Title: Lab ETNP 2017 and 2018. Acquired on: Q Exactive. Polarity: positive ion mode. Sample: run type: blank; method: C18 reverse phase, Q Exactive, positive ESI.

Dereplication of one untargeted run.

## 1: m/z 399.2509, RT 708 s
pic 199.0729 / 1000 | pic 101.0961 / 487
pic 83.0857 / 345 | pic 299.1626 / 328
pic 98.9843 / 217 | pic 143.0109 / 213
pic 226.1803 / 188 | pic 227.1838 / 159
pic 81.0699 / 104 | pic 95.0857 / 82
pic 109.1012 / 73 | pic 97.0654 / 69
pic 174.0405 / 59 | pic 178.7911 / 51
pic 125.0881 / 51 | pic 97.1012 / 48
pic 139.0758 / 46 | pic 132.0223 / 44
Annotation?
Formula C18H39O7P, ion [M+H]+. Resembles Tri(butoxyethyl)phosphate (CCCCOCCOP(=O)(OCCOCCCC)OCCOCCCC) but not peak for peak; possibly an isomer. Class: Organic acids and derivatives > Organic phosphoric acids and derivatives.
Peak formulas, by exact mass: 83.0857 C6H11+; 98.9843 H4O4P+; 101.0961 C6H13O+; 143.0109 C2H8O5P+; 199.0729 C6H16O5P+; 299.1626 C12H28O6P+

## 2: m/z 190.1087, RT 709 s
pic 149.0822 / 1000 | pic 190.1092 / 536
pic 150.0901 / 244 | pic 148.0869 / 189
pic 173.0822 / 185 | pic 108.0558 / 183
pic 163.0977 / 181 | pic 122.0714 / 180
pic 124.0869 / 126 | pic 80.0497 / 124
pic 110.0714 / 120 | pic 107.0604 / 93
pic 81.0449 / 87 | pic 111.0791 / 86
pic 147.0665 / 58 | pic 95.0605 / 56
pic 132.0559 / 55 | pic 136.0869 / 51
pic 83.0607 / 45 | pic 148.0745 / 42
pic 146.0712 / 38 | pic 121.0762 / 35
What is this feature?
The ion is C9H12N5+. (p = 0.99).
Peak formulas, by exact mass: 80.0497 C5H6N+; 81.0449 C4H5N2+; 83.0607 C4H7N2+; 95.0605 C5H7N2+ (loss of C4H5N3); 107.0604 C6H7N2+ (loss of C3H5N3); 108.0558 C5H6N3+ (loss of C4H6N2); 110.0714 C5H8N3+ (loss of C4H4N2); 122.0714 C6H8N3+ (loss of C3H4N2); 124.0869 C6H10N3+ (loss of C3H2N2); 132.0559 C7H6N3+ (loss of C2H6N2); 136.0869 C7H10N3+ (loss of C2H2N2); 147.0665 C7H7N4+ (loss of C2H5N); 148.0869 C8H10N3+ (loss of CH2N2); 149.0822 C7H9N4+ (loss of C2H3N); 150.0901 C7H10N4+•; 163.0977 C8H11N4+ (loss of HCN); 173.0822 C9H9N4+ (loss of NH3); 190.1092 C9H12N5+ (precursor)

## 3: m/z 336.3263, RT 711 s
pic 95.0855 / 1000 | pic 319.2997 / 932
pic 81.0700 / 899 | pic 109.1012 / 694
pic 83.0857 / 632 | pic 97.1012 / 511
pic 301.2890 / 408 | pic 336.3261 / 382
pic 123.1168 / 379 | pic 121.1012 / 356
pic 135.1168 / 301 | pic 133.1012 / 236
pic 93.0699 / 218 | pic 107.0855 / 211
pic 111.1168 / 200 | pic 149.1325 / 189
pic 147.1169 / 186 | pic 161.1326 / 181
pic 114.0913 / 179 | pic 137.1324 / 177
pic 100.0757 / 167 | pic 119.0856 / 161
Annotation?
The ion is C22H42NO+. (p = 0.99).
Peak formulas, by exact mass: 81.0700 C6H9+; 83.0857 C6H11+; 93.0699 C7H9+; 95.0855 C7H11+; 97.1012 C7H13+; 100.0757 C5H10NO+; 107.0855 C8H11+; 109.1012 C8H13+; 111.1168 C8H15+; 114.0913 C6H12NO+; 119.0856 C9H11+; 121.1012 C9H13+; 123.1168 C9H15+; 133.1012 C10H13+; 135.1168 C10H15+; 137.1324 C10H17+; 147.1169 C11H15+; 149.1325 C11H17+; 161.1326 C12H17+; 301.2890 C22H37+ (loss of H2O + NH3); 319.2997 C22H39O+ (loss of NH3); 336.3261 C22H42NO+ (precursor)

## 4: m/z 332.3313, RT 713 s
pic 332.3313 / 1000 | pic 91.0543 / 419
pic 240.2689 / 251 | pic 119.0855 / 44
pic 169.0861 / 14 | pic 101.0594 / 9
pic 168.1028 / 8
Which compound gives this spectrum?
Benzyl-dimethyl-tetradecylammonium, CCCCCCCCCCCCCC[N+](C)(C)Cc1ccccc1 or a close isomer (C23H42N, [M]+). Class: Benzene and substituted derivatives. (p = 0.98).
Peak formulas, by exact mass: 91.0543 C7H7+; 119.0855 C9H11+; 240.2689 C16H34N+ (loss of C7H8); 332.3313 C23H42N+ (precursor)
Chance of each structure for C23H42N [M]+: Benzyl-dimethyl-tetradecylammonium, CCCCCCCCCCCCCC[N+](C)(C)Cc1ccccc1 (98%); something else (2%)

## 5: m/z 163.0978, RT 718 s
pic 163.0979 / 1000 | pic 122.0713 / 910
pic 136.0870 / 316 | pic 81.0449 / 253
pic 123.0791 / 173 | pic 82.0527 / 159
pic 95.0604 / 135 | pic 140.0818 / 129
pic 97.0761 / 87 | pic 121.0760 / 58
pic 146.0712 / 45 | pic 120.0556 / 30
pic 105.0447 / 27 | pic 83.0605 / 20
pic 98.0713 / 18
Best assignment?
The ion is C8H11N4+. (p = 1.00).
Peak formulas, by exact mass: 81.0449 C4H5N2+ (loss of C4H6N2); 95.0604 C5H7N2+ (loss of C3H4N2); 97.0761 C5H9N2+ (loss of C3H2N2); 121.0760 C7H9N2+ (loss of CH2N2); 122.0713 C6H8N3+ (loss of C2H3N); 123.0791 C6H9N3+•; 136.0870 C7H10N3+ (loss of HCN); 146.0712 C8H8N3+ (loss of NH3); 163.0979 C8H11N4+ (precursor)

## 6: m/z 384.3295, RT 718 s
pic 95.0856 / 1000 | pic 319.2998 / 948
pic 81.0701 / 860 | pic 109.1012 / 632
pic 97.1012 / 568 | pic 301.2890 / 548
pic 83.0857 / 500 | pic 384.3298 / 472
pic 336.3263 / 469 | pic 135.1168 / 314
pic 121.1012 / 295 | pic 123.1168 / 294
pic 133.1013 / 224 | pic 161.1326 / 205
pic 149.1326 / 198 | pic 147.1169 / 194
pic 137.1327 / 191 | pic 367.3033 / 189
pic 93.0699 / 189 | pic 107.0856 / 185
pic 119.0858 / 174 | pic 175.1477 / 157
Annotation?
Likely formula C23H45NOS ([M+H]+, ion C23H46NOS+). (p = 0.85).
Peak formulas, by exact mass: 81.0701 C6H9+; 83.0857 C6H11+; 93.0699 C7H9+; 95.0856 C7H11+; 97.1012 C7H13+; 107.0856 C8H11+; 109.1012 C8H13+; 119.0858 C9H11+; 121.1012 C9H13+; 123.1168 C9H15+; 133.1013 C10H13+; 135.1168 C10H15+; 137.1327 C10H17+; 147.1169 C11H15+; 149.1326 C11H17+; 161.1326 C12H17+; 175.1477 C13H19+; 301.2890 C22H37+ (loss of CH9NOS); 319.2998 C22H39O+ (loss of CH7NS); 336.3263 C22H42NO+ (loss of CH4S); 367.3033 C23H43OS+ (loss of NH3); 384.3298 C23H46NOS+ (precursor)

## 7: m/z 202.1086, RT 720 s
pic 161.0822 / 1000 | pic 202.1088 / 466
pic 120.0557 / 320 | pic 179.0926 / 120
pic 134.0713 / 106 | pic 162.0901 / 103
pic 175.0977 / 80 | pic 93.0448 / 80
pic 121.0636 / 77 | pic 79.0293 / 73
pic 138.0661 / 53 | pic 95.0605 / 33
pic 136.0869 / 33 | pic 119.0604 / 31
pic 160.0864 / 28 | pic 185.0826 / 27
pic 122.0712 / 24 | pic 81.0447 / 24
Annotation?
The ion is C10H12N5+. (p = 0.99).
Peak formulas, by exact mass: 79.0293 C4H3N2+; 93.0448 C5H5N2+; 120.0557 C6H6N3+ (loss of C4H6N2); 134.0713 C7H8N3+ (loss of C3H4N2); 161.0822 C8H9N4+ (loss of C2H3N); 162.0901 C8H10N4+•; 175.0977 C9H11N4+ (loss of HCN); 202.1088 C10H12N5+ (precursor)

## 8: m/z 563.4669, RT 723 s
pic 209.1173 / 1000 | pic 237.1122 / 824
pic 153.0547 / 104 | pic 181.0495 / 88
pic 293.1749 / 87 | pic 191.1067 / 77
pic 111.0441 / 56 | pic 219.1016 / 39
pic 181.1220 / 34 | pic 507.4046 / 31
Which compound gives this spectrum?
The ion is C35H63O5+. (p = 0.98).
Peak formulas, by exact mass: 111.0441 C6H7O2+; 153.0547 C8H9O3+; 181.0495 C9H9O4+; 191.1067 C12H15O2+; 209.1173 C12H17O3+; 237.1122 C13H17O4+; 293.1749 C17H25O4+

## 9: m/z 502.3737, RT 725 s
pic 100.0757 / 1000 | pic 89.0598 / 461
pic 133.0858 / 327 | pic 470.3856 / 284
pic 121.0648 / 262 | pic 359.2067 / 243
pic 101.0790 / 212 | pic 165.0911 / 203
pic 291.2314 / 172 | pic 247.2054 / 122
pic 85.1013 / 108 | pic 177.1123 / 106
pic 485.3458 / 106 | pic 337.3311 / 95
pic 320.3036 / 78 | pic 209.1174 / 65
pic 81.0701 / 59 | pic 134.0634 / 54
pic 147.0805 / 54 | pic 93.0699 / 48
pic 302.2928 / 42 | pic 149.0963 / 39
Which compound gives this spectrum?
The ion is C27H52NO7+. (p = 0.90).
Peak formulas, by exact mass: 81.0701 C6H9+; 85.1013 C6H13+; 93.0699 C7H9+; 121.0648 C8H9O+; 147.0805 C10H11O+; 165.0911 C10H13O2+; 209.1174 C12H17O3+; 247.2054 C17H27O+; 359.2067 C18H31O7+; 485.3458 C27H49O7+ (loss of NH3)

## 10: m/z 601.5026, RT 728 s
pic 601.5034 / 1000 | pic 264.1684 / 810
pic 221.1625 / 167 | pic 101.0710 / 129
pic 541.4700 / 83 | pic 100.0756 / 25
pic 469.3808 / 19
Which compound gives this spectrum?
No confident match or formula.

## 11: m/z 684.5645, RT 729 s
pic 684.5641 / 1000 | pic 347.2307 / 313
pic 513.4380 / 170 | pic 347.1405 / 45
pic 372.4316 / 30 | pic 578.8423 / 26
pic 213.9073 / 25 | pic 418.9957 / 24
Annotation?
No annotation.

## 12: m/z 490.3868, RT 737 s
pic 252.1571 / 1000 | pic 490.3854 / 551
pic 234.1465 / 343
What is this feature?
Not annotated.

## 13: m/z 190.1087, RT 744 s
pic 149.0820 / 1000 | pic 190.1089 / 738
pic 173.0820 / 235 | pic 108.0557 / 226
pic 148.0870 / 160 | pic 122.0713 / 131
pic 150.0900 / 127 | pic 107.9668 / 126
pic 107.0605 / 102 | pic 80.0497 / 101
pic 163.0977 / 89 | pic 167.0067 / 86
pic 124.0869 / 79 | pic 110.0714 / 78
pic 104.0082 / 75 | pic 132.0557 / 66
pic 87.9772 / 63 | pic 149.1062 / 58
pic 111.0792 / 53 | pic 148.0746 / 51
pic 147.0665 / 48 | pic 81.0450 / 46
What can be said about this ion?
The ion is C9H12N5+. (p = 0.99).
Peak formulas, by exact mass: 80.0497 C5H6N+; 81.0450 C4H5N2+; 107.0605 C6H7N2+ (loss of C3H5N3); 108.0557 C5H6N3+ (loss of C4H6N2); 110.0714 C5H8N3+ (loss of C4H4N2); 122.0713 C6H8N3+ (loss of C3H4N2); 124.0869 C6H10N3+ (loss of C3H2N2); 132.0557 C7H6N3+ (loss of C2H6N2); 147.0665 C7H7N4+ (loss of C2H5N); 148.0870 C8H10N3+ (loss of CH2N2); 149.0820 C7H9N4+ (loss of C2H3N); 150.0900 C7H10N4+•; 163.0977 C8H11N4+ (loss of HCN); 173.0820 C9H9N4+ (loss of NH3); 190.1089 C9H12N5+ (precursor)

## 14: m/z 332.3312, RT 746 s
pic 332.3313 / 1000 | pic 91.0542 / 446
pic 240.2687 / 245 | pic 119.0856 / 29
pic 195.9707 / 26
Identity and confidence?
The ion is C23H42N+. (p = 1.00).
Peak formulas, by exact mass: 91.0542 C7H7+; 119.0856 C9H11+; 240.2687 C16H34N+ (loss of C7H8); 332.3313 C23H42N+ (precursor)

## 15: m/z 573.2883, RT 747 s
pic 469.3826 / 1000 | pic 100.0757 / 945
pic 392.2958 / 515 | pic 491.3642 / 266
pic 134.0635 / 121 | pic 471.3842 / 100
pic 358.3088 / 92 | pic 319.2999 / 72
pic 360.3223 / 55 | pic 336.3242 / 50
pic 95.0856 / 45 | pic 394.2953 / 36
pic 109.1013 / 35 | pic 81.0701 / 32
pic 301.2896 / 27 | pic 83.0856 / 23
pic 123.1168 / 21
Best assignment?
Unassigned.

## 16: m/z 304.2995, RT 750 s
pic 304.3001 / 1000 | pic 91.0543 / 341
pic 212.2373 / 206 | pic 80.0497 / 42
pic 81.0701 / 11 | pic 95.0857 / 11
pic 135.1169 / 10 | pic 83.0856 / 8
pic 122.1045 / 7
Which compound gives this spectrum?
Benzododecinium, CCCCCCCCCCCC[N+](C)(C)Cc1ccccc1 or a close isomer (C21H38N, [M]+). Class: Benzene and substituted derivatives. (p = 0.96).
Peak formulas, by exact mass: 80.0497 C5H6N+; 91.0543 C7H7+; 212.2373 C14H30N+ (loss of C7H8); 304.3001 C21H38N+ (precursor)
Chance of each structure for C21H38N [M]+: Benzododecinium, CCCCCCCCCCCC[N+](C)(C)Cc1ccccc1 (96%); something else (4%)

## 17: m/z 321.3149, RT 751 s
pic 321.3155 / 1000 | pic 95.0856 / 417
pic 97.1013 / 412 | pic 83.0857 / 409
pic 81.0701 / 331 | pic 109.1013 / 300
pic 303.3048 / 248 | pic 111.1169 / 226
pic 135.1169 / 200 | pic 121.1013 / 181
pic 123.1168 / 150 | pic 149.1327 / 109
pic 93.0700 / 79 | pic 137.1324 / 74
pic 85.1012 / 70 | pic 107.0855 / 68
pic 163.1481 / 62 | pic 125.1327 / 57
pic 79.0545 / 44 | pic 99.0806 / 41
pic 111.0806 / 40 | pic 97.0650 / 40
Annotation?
The ion is C22H41O+. Class: Fatty Acyls. Possibly formed in the source. (p = 1.00).
Peak formulas, by exact mass: 79.0545 C6H7+; 81.0701 C6H9+; 83.0857 C6H11+; 85.1012 C6H13+; 93.0700 C7H9+; 95.0856 C7H11+; 97.0650 C6H9O+; 97.1013 C7H13+; 99.0806 C6H11O+; 107.0855 C8H11+; 109.1013 C8H13+; 111.0806 C7H11O+; 111.1169 C8H15+; 121.1013 C9H13+; 123.1168 C9H15+; 125.1327 C9H17+; 135.1169 C10H15+; 137.1324 C10H17+; 149.1327 C11H17+; 163.1481 C12H19+; 303.3048 C22H39+ (loss of H2O); 321.3155 C22H41O+ (precursor)

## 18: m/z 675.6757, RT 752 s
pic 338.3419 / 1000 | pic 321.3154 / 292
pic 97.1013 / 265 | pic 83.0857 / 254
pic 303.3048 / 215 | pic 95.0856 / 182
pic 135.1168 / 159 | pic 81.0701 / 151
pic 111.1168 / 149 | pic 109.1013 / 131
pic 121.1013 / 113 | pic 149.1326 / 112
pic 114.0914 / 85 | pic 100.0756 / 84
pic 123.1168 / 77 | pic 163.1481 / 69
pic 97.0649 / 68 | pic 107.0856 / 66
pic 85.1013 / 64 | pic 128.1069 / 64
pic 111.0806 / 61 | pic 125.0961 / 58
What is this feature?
The ion is C44H87N2O2+. Class: Fatty Acyls. (p = 0.99).
Peak formulas, by exact mass: 81.0701 C6H9+; 83.0857 C6H11+; 85.1013 C6H13+; 95.0856 C7H11+; 97.0649 C6H9O+; 97.1013 C7H13+; 100.0756 C5H10NO+; 107.0856 C8H11+; 109.1013 C8H13+; 111.0806 C7H11O+; 111.1168 C8H15+; 114.0914 C6H12NO+; 121.1013 C9H13+; 123.1168 C9H15+; 125.0961 C8H13O+; 128.1069 C7H14NO+; 135.1168 C10H15+; 149.1326 C11H17+; 163.1481 C12H19+; 303.3048 C22H39+; 321.3154 C22H41O+; 338.3419 C22H44NO+

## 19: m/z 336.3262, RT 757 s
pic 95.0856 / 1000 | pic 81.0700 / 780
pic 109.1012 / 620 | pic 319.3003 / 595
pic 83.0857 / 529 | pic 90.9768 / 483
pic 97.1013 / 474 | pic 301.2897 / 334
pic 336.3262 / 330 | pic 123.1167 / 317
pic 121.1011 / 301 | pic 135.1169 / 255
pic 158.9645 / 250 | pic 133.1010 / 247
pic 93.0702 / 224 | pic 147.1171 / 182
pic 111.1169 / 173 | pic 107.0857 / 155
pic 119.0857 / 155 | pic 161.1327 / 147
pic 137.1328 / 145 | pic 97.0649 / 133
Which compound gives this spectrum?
Likely formula C22H41NO ([M+H]+, ion C22H42NO+). (p = 0.94).
Peak formulas, by exact mass: 81.0700 C6H9+; 83.0857 C6H11+; 93.0702 C7H9+; 95.0856 C7H11+; 97.0649 C6H9O+; 97.1013 C7H13+; 107.0857 C8H11+; 109.1012 C8H13+; 111.1169 C8H15+; 119.0857 C9H11+; 121.1011 C9H13+; 123.1167 C9H15+; 133.1010 C10H13+; 135.1169 C10H15+; 137.1328 C10H17+; 147.1171 C11H15+; 161.1327 C12H17+; 301.2897 C22H37+ (loss of H2O + NH3); 319.3003 C22H39O+ (loss of NH3); 336.3262 C22H42NO+ (precursor)

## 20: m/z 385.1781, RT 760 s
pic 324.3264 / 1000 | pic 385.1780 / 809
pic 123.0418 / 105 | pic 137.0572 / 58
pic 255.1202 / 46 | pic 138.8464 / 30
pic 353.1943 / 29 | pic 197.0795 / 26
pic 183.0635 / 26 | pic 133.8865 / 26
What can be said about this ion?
Not annotated.

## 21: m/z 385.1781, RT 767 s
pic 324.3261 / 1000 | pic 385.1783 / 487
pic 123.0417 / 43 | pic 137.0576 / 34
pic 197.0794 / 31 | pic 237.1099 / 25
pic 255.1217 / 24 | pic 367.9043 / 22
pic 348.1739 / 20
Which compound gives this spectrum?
Not annotated.

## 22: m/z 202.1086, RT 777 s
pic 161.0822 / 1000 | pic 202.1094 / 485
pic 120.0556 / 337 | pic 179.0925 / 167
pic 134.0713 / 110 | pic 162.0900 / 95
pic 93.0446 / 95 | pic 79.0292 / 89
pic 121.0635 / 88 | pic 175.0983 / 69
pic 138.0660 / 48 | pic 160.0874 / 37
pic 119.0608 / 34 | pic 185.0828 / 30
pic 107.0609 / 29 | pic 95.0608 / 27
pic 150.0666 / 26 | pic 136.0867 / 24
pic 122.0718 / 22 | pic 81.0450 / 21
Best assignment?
The ion is C10H12N5+. (p = 0.99).
Peak formulas, by exact mass: 79.0292 C4H3N2+; 93.0446 C5H5N2+; 120.0556 C6H6N3+ (loss of C4H6N2); 134.0713 C7H8N3+ (loss of C3H4N2); 161.0822 C8H9N4+ (loss of C2H3N); 175.0983 C9H11N4+ (loss of HCN); 202.1094 C10H12N5+ (precursor)

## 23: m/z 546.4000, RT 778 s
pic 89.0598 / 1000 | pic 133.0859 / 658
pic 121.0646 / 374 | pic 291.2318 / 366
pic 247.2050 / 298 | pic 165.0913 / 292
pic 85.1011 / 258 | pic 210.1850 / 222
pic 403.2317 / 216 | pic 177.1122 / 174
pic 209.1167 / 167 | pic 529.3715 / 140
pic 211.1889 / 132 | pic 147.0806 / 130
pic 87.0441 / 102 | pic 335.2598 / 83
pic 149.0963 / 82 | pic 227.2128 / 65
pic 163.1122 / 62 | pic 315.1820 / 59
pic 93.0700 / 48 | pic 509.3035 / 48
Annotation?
The ion is C29H56NO8+. Class: Benzene and substituted derivatives. (p = 1.00).
Peak formulas, by exact mass: 85.1011 C6H13+; 87.0441 C4H7O2+; 93.0700 C7H9+; 121.0646 C8H9O+; 147.0806 C10H11O+; 149.0963 C10H13O+; 163.1122 C11H15O+; 165.0913 C10H13O2+; 209.1167 C12H17O3+; 210.1850 C13H24NO+; 247.2050 C17H27O+; 291.2318 C19H31O2+; 403.2317 C20H35O8+

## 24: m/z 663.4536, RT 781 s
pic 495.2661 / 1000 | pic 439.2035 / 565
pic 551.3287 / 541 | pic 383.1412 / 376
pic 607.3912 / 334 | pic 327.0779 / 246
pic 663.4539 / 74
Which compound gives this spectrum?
Tris(2,4-di-tert-butylphenyl)phosphate, C42H63O4P, [M+H]+, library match (level 2). SMILES CC(C)(C)c1ccc(OP(=O)(Oc2ccc(C(C)(C)C)cc2C(C)(C)C)Oc2ccc(C(C)(C)C)cc2C(C)(C)C)c(C(C)(C)C)c1.
Peak formulas, by exact mass: 383.1412 C22H24O4P+; 439.2035 C26H32O4P+; 495.2661 C30H40O4P+; 551.3287 C34H48O4P+; 607.3912 C38H56O4P+ (loss of C4H8); 663.4539 C42H64O4P+ (precursor)

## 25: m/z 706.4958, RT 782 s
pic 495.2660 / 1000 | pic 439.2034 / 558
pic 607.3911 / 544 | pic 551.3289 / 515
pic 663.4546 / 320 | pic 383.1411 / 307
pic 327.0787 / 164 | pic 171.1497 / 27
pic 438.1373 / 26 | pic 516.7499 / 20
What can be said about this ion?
Unknown.

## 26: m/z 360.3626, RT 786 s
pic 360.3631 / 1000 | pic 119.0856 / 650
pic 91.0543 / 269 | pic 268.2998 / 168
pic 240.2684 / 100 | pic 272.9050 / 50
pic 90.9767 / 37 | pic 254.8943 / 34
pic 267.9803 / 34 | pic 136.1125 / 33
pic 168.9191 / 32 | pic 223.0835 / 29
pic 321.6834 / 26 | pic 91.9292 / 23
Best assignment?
Likely formula C25H46N ([M]+, ion C25H46N+). Class: Benzene and substituted derivatives. (p = 0.93).
Peak formulas, by exact mass: 91.0543 C7H7+; 119.0856 C9H11+; 136.1125 C9H14N+; 240.2684 C16H34N+; 268.2998 C18H38N+ (loss of C7H8); 360.3631 C25H46N+ (precursor)
Chance of each structure for C25H46N [M]+: (4-ethylphenyl)methyl-dimethyl-tetradecylazanium, CCCCCCCCCCCCCC[N+](C)(C)Cc1ccc(CC)cc1 (49%); Cetalkonium, CCCCCCCCCCCCCCCC[N+](C)(C)Cc1ccccc1 (13%); something else (38%)
